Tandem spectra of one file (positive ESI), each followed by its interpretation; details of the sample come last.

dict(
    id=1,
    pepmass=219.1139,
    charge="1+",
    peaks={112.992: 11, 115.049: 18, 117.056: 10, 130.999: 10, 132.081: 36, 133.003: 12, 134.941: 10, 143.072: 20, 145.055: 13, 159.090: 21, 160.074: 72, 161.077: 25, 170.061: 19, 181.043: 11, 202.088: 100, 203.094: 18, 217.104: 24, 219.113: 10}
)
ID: C12H15N2O2+; most likely C12H14N2O2 as [M+H]+. No structure assigned. Likely class: Indoles and derivatives. Estimated probability 0.92. Retention 3.1 min.
Chance of each structure for C12H14N2O2 [M+H]+: 2-(1H-indol-3-ylmethylamino)propanoic acid, CC(NCc1c[nH]c2ccccc12)C(=O)O, p=0.21; something else, p=0.79

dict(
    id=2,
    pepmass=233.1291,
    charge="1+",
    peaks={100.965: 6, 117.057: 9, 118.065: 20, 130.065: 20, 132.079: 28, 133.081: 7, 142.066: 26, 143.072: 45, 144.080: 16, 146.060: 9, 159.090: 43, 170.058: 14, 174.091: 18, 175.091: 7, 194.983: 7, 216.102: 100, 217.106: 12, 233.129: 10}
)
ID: C13H16N2O2, [M+H]+: Tryptophan ethyl ester or an isomer (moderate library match). C(N)(Cc1c[nH]c2ccccc12)C(=O)OCC. Retention 3.8 min.

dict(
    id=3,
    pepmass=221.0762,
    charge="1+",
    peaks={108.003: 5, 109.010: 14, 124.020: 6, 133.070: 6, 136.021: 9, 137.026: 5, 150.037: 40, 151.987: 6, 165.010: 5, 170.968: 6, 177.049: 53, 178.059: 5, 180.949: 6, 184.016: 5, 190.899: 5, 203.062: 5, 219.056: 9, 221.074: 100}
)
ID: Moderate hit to 2-(4-Morpholinyl)benzothiazole, c1ccc2sc(N3CCOCC3)nc2c1; C11H12N2OS as [M+H]+. The formula is firmer than the structure. Retention 5.2 min.

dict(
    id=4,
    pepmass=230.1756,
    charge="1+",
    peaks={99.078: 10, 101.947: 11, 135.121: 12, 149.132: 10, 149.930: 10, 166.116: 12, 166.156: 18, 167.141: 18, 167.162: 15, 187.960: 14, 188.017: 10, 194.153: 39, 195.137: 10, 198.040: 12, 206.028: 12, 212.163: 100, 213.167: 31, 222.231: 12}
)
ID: Composition C12H24NO3+; not identified further. Estimated probability 0.98. Retention 5.5 min.

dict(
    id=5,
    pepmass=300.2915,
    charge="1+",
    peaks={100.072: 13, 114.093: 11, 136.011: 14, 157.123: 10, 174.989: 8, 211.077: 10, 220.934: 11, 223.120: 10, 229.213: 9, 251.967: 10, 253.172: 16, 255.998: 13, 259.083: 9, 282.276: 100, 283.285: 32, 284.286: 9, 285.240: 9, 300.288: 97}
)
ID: Composition C18H38NO2+; not identified further. Estimated probability 0.99. Retention 8.3 min.

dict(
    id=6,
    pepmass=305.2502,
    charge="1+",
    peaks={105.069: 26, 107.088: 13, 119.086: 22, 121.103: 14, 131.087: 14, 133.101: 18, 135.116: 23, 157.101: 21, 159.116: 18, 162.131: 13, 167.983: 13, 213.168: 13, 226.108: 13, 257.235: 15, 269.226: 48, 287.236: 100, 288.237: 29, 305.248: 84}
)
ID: Composition C20H33O2+; not identified further. Estimated probability 1.00. Retention 10.0 min.

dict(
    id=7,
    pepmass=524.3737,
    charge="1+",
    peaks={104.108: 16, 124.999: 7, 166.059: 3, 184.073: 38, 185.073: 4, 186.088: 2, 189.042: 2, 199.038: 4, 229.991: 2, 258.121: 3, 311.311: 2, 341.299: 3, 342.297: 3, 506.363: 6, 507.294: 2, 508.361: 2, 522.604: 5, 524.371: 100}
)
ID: [M+H]+ of LPC 18:0, C26H54NO7P (rule-based lipid annotation). The spectrum gives chain length, not branching or attachment site. Retention 10.1 min.

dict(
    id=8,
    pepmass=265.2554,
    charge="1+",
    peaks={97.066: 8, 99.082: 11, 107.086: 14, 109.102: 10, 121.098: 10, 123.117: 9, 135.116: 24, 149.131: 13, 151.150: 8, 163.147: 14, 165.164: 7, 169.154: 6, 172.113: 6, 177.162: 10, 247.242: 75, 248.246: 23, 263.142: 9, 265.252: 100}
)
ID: Composition C18H33O+; not identified further. Estimated probability 0.94. Retention 11.9 min.

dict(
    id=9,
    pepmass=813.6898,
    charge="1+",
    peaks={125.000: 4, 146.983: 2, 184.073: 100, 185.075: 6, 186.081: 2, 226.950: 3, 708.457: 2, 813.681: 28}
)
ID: [M+H]+ of SM 42:2;O2, C47H93N2O6P. Estimated probability 1.00. Retention 12.9 min.

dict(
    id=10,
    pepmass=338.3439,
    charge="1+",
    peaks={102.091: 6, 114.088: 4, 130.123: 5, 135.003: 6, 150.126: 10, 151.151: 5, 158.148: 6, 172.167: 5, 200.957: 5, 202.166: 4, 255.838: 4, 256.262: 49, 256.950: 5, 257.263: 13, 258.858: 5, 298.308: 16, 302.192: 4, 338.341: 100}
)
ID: Composition C22H44NO+; not identified further. Estimated probability 0.95. Retention 13.1 min.

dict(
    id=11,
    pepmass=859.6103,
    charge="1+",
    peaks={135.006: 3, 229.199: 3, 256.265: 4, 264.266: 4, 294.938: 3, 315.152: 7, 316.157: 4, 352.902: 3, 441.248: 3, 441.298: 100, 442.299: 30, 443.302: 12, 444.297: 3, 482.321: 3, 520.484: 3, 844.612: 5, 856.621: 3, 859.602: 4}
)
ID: Composition C52H84NaO8+; not identified further. Likely class: Benzene and substituted derivatives. Estimated probability 0.99. Retention 13.6 min.

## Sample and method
Organism or sample type: Streptococcus mutans
Mass spectrometer: maXis
This injection: material: biofilm extract
Study: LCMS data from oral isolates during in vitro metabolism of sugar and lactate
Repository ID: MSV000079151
